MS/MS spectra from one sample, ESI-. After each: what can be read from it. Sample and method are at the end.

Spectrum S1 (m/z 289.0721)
- DOMINANT [25-100%]: 123.045 [C7H7O2-]; 165.019 [C8H5O4-]; 203.071 [C12H11O3- loss of C3H2O3]; 289.071 [C15H13O6- (precursor)]
- INTERMEDIATE [5-25%]: 81.034 [C5H5O-]; 97.029 [C5H5O2-]; 137.024 [C7H5O3-]; 187.039 [C11H7O3-]; 205.050 [C11H9O4- loss of C4H4O2]; 245.082 [C14H13O4- loss of CO2]
- MINOR [0-5%]: 90.906; 94.991; 121.029; 139.039; 159.081; 161.061 [C10H9O2-]; 166.025; 201.092; 271.060
Annotation: Composition C15H13O6-; not identified further. RT 344 s. Energy setting: 30.

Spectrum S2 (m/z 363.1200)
- DOMINANT [25-100%]: 138.056 [C7H8NO2-]; 257.129 [C15H17N2O2-]; 345.109 [C17H17N2O6- loss of H2O]
- INTERMEDIATE [5-25%]: 136.076 [C8H10NO-]; 242.106 [C14H14N2O2-•]; 363.120 [C17H19N2O7- (precursor)]
- MINOR [0-5%]: 61.988; 76.897; 108.045; 182.046; 202.929; 214.124; 227.083; 257.102; 258.133; 324.927; 346.113
Annotation: Tentative composition C17H19N2O7-. RT 350 s. Energy setting: 30.

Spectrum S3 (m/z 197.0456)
- DOMINANT [25-100%]: 166.999; 182.022 [C8H6O5-•]; 197.045 [C9H9O5- (precursor)]
- INTERMEDIATE [5-25%]: 52.951; 96.961; 121.030 [C7H5O2- loss of C2H4O3]; 123.008; 124.956; 138.032 [C7H6O3-•]; 140.951; 153.055 [C8H9O3- loss of CO2]; 168.947
Annotation: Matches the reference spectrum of Syringic acid. Formula C9H10O5, ion [M-H]-, structure c1(OC)cc(C(=O)O)cc(OC)c1O. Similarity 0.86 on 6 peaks. RT 358 s. Energy setting: 30.

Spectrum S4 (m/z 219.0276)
- DOMINANT [25-100%]: 93.034 [C6H5O-]; 107.050 [C7H7O-]; 121.029 [C7H5O2- loss of C2H3NaO3]; 130.066; 151.040 [C8H7O3- loss of CHNaO2]; 176.018
- INTERMEDIATE [5-25%]: 83.050 [C5H7O-]; 95.050 [C6H7O-]; 109.029 [C6H5O2-]; 132.045; 158.061; 168.102; 173.022 [C8H6NaO3- loss of CH2O2]; 174.055; 175.037 [C8H8NaO3- loss of CO2]; 219.027 [C9H8NaO5- (precursor)]
Annotation: Composition C9H8NaO5-; not identified further. Another ion of the same compound would help confirm this. RT 358 s. Energy setting: 30.

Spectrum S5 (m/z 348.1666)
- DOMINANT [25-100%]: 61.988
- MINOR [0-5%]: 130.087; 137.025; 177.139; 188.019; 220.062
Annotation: Composition C15H26NO8-; not identified further. RT 359 s. Energy setting: 30.

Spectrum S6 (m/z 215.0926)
- DOMINANT [25-100%]: 73.029 [C3H5O2-]; 171.102 [C9H15O3- loss of CO2]
- INTERMEDIATE [5-25%]: 59.014 [C2H3O2-]; 61.988; 67.951; 97.066 [C6H9O-]; 99.008 [C4H3O3-]; 122.894; 144.009; 144.045; 153.092 [C9H13O2- loss of CH2O3]; 186.898; 197.082 [C10H13O4- loss of H2O]; 215.093 [C10H15O5- (precursor)]
- MINOR [0-5%]: 83.116; 87.047; 159.937
Annotation: C10H15O5-; most likely C10H16O5 as [M-H]-. No structure assigned. RT 359 s. Energy setting: 30.

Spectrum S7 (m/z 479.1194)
- DOMINANT [25-100%]: 149.024 [C8H5O3-]; 165.019 [C8H5O4-]; 192.006; 314.043 [C16H10O7-•]; 325.056 [C14H13O9-]; 329.067 [C17H13O7-]; 347.077 [C17H15O8-]; 479.119 [C22H23O12- (precursor)]
- INTERMEDIATE [5-25%]: 121.029 [C7H5O2-]; 137.025 [C7H5O3-]; 138.032 [C7H6O3-•]; 153.019 [C7H5O4-]; 153.056 [C8H9O3-]; 164.011; 193.014 [C9H5O5-]; 194.018; 261.076 [C14H13O5-]; 299.018; 299.076; 346.071
- MINOR [0-5%]: 192.871; 441.285
Annotation: C22H23O12-; most likely C22H24O12 as [M-H]-. No structure assigned. RT 359 s. Energy setting: 30.

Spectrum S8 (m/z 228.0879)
- DOMINANT [25-100%]: 88.040 [C3H6NO2-]; 92.050 [C6H6N-]; 132.030 [C4H6NO4- loss of C6H8O]; 185.108
- INTERMEDIATE [5-25%]: 68.936; 100.040 [C4H6NO2-]; 113.061 [C6H9O2-]; 114.020 [C4H4NO3-]; 115.004 [C4H3O4-]; 116.050 [C8H6N-]; 142.066; 183.093; 228.088 [C10H14NO5- (precursor)]
- MINOR [0-5%]: 68.933; 71.014; 72.009 [C2H2NO2-]; 112.077; 126.913; 184.098
Annotation: C10H14NO5-; most likely C10H15NO5 as [M-H]-. No structure assigned. Likely class: Carboxylic acids and derivatives. RT 360 s. Energy setting: 30.
Candidates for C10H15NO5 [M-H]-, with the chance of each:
16% CCC=CCC(=O)NC(CC(=O)O)C(=O)O (in silico)
4% CC(C)=CCC(=O)NC(CC(=O)O)C(=O)O (in silico)
80% not listed

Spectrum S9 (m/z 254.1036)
- DOMINANT [25-100%]: 94.030 [C5H4NO-]; 124.040 [C6H6NO2-]; 254.103 [C12H16NO5- (precursor)]
- INTERMEDIATE [5-25%]: 96.960; 178.087 [C10H12NO2- loss of C2H4O3]
- MINOR [0-5%]: 68.936; 73.040; 84.949; 90.098; 129.055 [C6H9O3-]; 162.114; 193.102
Annotation: C12H16NO5-; most likely C12H17NO5 as [M-H]-. No structure assigned. RT 362 s. Energy setting: 30.
Candidates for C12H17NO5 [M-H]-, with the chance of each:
12% O=Cc1ccc(CO)n1CCCCC(O)C(=O)O (in silico)
88% not listed

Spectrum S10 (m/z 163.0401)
- DOMINANT [25-100%]: 91.055 [C7H7- loss of C2O3]
- INTERMEDIATE [5-25%]: 52.912; 61.988; 78.079; 88.016; 97.861; 102.927; 135.045 [C8H7O2- loss of CO]; 137.105; 147.045; 163.041 [C9H7O3- (precursor)]
Annotation: Composition C9H7O3-; not identified further. RT 362 s. Energy setting: 30.

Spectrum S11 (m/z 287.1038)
- DOMINANT [25-100%]: 114.056 [C5H8NO2-]; 199.124 [C13H15N2- loss of C2O4]; 225.103 [C14H13N2O- loss of CH2O3]; 243.113 [C14H15N2O2- loss of CO2]; 269.093 [C15H13N2O3- loss of H2O]; 287.103 [C15H15N2O4- (precursor)]
- INTERMEDIATE [5-25%]: 74.025 [C2H4NO2-]; 85.030 [C4H5O2-]; 92.050 [C6H6N-]; 116.051 [C8H6N-]; 156.071; 156.081 [C11H10N-]; 223.762; 244.118; 255.239
Annotation: C15H15N2O4-; most likely C15H16N2O4 as [M-H]-. No structure assigned. RT 364 s. Energy setting: 30.
Candidates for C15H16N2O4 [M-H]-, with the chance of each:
35% O=C(O)CCC1NC(C(=O)O)Cc2c1[nH]c1ccccc21
3% CC1(CC(=O)O)NC(C(=O)O)Cc2c1[nH]c1ccccc21 (in silico)
62% not listed

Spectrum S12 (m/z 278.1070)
- DOMINANT [25-100%]: 90.986 [C2H3O2S-]; 129.074 [C7H13S-]; 147.085 [C7H15OS-]; 173.064 [C8H13O2S-]; 191.075 [C8H15O3S- loss of C3H5NO2]
- INTERMEDIATE [5-25%]: 86.025 [C3H4NO2-]; 178.017 [C5H8NO4S-]; 216.106 [C10H18NO2S- loss of CH2O3]; 260.097; 278.105 [C11H20NO5S- (precursor)]
- MINOR [0-5%]: 139.136; 144.118; 192.886
Annotation: C11H20NO5S-; most likely C11H21NO5S as [M-H]-. No structure assigned. RT 367 s. Energy setting: 30.
Candidates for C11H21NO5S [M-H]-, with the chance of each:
18% CCCCCC(O)C(SCC(N)C(=O)O)C(=O)O (in silico)
82% not listed

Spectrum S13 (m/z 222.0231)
- DOMINANT [25-100%]: 150.002 [C7H4NOS- loss of C3H4O2]; 178.033 [C9H8NOS- loss of CO2]; 222.023 [C10H8NO3S- (precursor)]
- INTERMEDIATE [5-25%]: 118.066 [C8H8N-]; 134.069; 148.994; 176.017 [C9H6NOS- loss of CH2O2]; 188.035 [C10H6NO3- loss of H2S]; 204.012 [C10H6NO2S- loss of H2O]
- MINOR [0-5%]: 68.036; 87.084; 133.066; 151.022; 162.002; 163.009; 179.035
Annotation: Composition C10H8NO3S-; not identified further. RT 374 s. Energy setting: 30.

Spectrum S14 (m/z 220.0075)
- DOMINANT [25-100%]: 176.017 [C9H6NOS- loss of CO2]; 220.007 [C10H6NO3S- (precursor)]
- INTERMEDIATE [5-25%]: 116.051 [C8H6N-]; 133.066
- MINOR [0-5%]: 81.976; 148.077; 149.006; 159.044; 174.002; 175.878; 176.071; 177.021
Annotation: C10H6NO3S-; most likely C10H7NO3S as [M-H]-. No structure assigned. RT 375 s. Energy setting: 30.
Candidates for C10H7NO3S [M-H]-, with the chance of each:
6% 2-oxo-5-thiophen-2-yl-1H-pyridine-3-carboxylic acid, O=C(O)c1cc(-c2cccs2)c[nH]c1=O
4% 5-(3-hydroxyphenyl)-1,3-thiazole-4-carboxylic acid, O=C(O)c1ncsc1-c1cccc(O)c1
90% not listed

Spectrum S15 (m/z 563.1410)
- DOMINANT [25-100%]: 353.066 [C19H13O7-]; 563.140 [C26H27O14- (precursor)]
- INTERMEDIATE [5-25%]: 297.078; 325.072 [C18H13O6-]; 383.077 [C20H15O8-]; 443.099 [C22H19O10-]; 473.109 [C23H21O11- loss of C3H6O3]
- MINOR [0-5%]: 190.984 [C5H3O8-]; 311.057; 323.057; 328.061; 337.070; 354.070; 365.066 [C20H13O7-]; 384.079; 395.078; 413.086; 444.098; 455.100
Annotation: Isoschaftoside, O=c1cc(-c2ccc(O)cc2)oc2c(C3OC(CO)C(O)C(O)C3O)c(O)c(C3OCC(O)C(O)C3O)c(O)c12 or a close isomer (C26H28O14, [M-H]-). Likely class: Flavonoids. RT 377 s. Energy setting: 30.
Candidates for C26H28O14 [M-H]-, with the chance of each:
30% Schaftoside, O=c1cc(-c2ccc(O)cc2)oc2c(C3OCC(O)C(O)C3O)c(O)c(C3OC(CO)C(O)C(O)C3O)c(O)c12
30% Isoschaftoside, O=c1cc(-c2ccc(O)cc2)oc2c(C3OC(CO)C(O)C(O)C3O)c(O)c(C3OCC(O)C(O)C3O)c(O)c12
40% not listed

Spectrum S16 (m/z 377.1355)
- DOMINANT [25-100%]: 257.129 [C15H17N2O2-]; 345.109 [C17H17N2O6- loss of CH4O]
- INTERMEDIATE [5-25%]: 242.106 [C14H14N2O2-•]; 258.132
- MINOR [0-5%]: 61.988; 108.045; 136.076; 214.124; 227.083 [C13H11N2O2-]; 301.118; 346.112; 377.132 [C18H21N2O7- (precursor)]
Annotation: Tentative composition C18H21N2O7-. RT 379 s. Energy setting: 30.

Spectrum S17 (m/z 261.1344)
- DOMINANT [25-100%]: 73.029 [C3H5O2-]; 187.097 [C9H15O4- loss of C3H6O2]; 201.113 [C10H17O4- loss of C2H4O2]; 261.134 [C12H21O6- (precursor)]
- INTERMEDIATE [5-25%]: 59.014 [C2H3O2-]; 199.134 [C11H19O3- loss of CH2O3]; 243.124 [C12H19O5- loss of H2O]
- MINOR [0-5%]: 68.969; 68.972; 79.957; 96.960; 125.097 [C8H13O-]; 158.969; 163.038; 181.122; 199.117; 246.133
Annotation: Composition C12H21O6-; not identified further. RT 392 s. Energy setting: 30.

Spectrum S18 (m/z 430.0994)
- DOMINANT [25-100%]: 61.988; 173.045 [C7H9O5-]; 367.104
- INTERMEDIATE [5-25%]: 93.034 [C6H5O-]; 193.051 [C10H9O4-]
- MINOR [0-5%]: 128.009; 134.038
Annotation: Formula only (level 4): ion C17H20NO12-; adduct uncertain. RT 397 s. Energy setting: 30.

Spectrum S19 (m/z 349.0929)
- DOMINANT [25-100%]: 125.024 [C6H5O3-]; 137.024 [C7H5O3-]; 139.040 [C7H7O3-]; 183.030 [C8H7O5-]
- INTERMEDIATE [5-25%]: 95.050 [C6H7O-]; 97.029 [C5H5O2-]; 164.011; 165.019 [C8H5O4-]; 195.030 [C9H7O5-]; 299.056 [C16H11O6- loss of CH6O2]; 331.082 [C17H15O7- loss of H2O]; 349.094 [C17H17O8- (precursor)]
- MINOR [0-5%]: 57.034; 71.050; 109.029; 124.016; 138.032; 167.035; 168.007; 178.027; 184.034; 193.051 [C10H9O4-]
Annotation: C17H17O8-; most likely C17H18O8 as [M-H]-. No structure assigned. RT 398 s. Energy setting: 30.
Candidates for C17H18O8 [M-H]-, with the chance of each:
7% COc1ccc(C(O)C(O)C(=O)c2c(O)cc(O)cc2O)cc1OC
3% COc1cc(OC)c2c(c1)OC(c1cc(O)c(O)c(O)c1)C(O)C2O
3% COC1C(c2c(O)cc(O)cc2O)C(O)C1c1c(O)cc(O)cc1O
87% not listed

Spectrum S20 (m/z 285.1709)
- DOMINANT [25-100%]: 285.171 [C15H25O5- (precursor)]
- MINOR [0-5%]: 113.097 [C7H13O-]; 118.942; 141.091 [C8H13O2-]; 157.124 [C9H17O2-]; 175.148 [C13H19-]; 193.160 [C13H21O- loss of C2H4O4]; 243.794
Annotation: Composition C15H25O5-; not identified further. RT 401 s. Energy setting: 30.

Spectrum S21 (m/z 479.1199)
- DOMINANT [25-100%]: 149.024 [C8H5O3-]; 165.019 [C8H5O4-]; 314.044 [C16H10O7-•]; 329.067 [C17H13O7-]; 347.077 [C17H15O8-]; 479.119 [C22H23O12- (precursor)]
- INTERMEDIATE [5-25%]: 67.946; 67.950; 137.024 [C7H5O3-]; 138.032; 153.019 [C7H5O4-]; 153.056 [C8H9O3-]; 164.011; 166.027; 192.007; 193.014 [C9H5O5-]; 299.019; 299.077 [C13H15O8-]; 325.057 [C14H13O9-]; 330.070; 346.069 [C17H14O8-•]
- MINOR [0-5%]: 348.078
Annotation: C22H23O12-; most likely C22H24O12 as [M-H]-. No structure assigned. RT 402 s. Energy setting: 30.

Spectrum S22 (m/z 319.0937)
- DOMINANT [25-100%]: 129.019 [C5H5O4-]; 189.067 [C10H9N2O2-]
- INTERMEDIATE [5-25%]: 71.014 [C3H3O2-]; 96.993 [C4HO3-]; 114.020 [C4H4NO3-]; 132.045 [C8H6NO-]; 144.045 [C9H6NO-]; 146.061 [C9H8NO-]; 171.056 [C10H7N2O-]; 172.040 [C10H6NO2-]; 199.088 [C12H11N2O-]; 287.067 [C14H11N2O5- loss of CH4O]; 319.093 [C15H15N2O6- (precursor)]
- MINOR [0-5%]: 57.035; 85.029; 98.024; 115.004; 130.023; 146.046 [C5H8NO4-]; 162.056; 190.070; 243.078 [C13H11N2O3- loss of C2H4O3]
Annotation: Composition C15H15N2O6-; not identified further. Likely class: Carboxylic acids and derivatives. RT 404 s. Energy setting: 30.

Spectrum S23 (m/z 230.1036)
- DOMINANT [25-100%]: 88.040 [C3H6NO2-]; 114.092 [C6H12NO-]; 115.003 [C4H3O4-]; 115.076 [C6H11O2-]; 186.113 [C9H16NO3- loss of CO2]; 230.103 [C10H16NO5- (precursor)]
- INTERMEDIATE [5-25%]: 71.014 [C3H3O2-]; 96.993 [C4HO3-]; 100.077 [C5H10NO-]; 114.019 [C4H4NO3-]; 129.019 [C5H5O4-]; 132.030 [C4H6NO4- loss of C6H10O]; 154.087 [C8H12NO2- loss of C2H4O3]; 168.103 [C9H14NO2- loss of CH2O3]; 198.077 [C9H12NO4- loss of CH4O]; 212.093 [C10H14NO4- loss of H2O]
- MINOR [0-5%]: 70.030; 121.993; 187.116; 214.759
Annotation: Composition C10H16NO5-; not identified further. RT 407 s. Energy setting: 30.

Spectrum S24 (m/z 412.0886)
- DOMINANT [25-100%]: 61.988
- INTERMEDIATE [5-25%]: 68.881; 125.024 [C6H5O3-]; 349.094
- MINOR [0-5%]: 101.995; 102.955; 106.966; 127.055; 137.024 [C7H5O3-]
Annotation: Formula only (level 4): ion C17H18NO11-; adduct uncertain. RT 407 s. Energy setting: 30.

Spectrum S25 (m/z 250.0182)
- DOMINANT [25-100%]: 164.017 [C8H6NOS- loss of C3H2O3]; 206.028 [C10H8NO2S- loss of CO2]; 250.017 [C11H8NO4S- (precursor)]
- INTERMEDIATE [5-25%]: 61.988
- MINOR [0-5%]: 138.866; 207.031
Annotation: Composition C11H8NO4S-; not identified further. RT 407 s. Energy setting: 30.

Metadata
Acquired on: Thermo Scientific Q Exactive Plus
Accession: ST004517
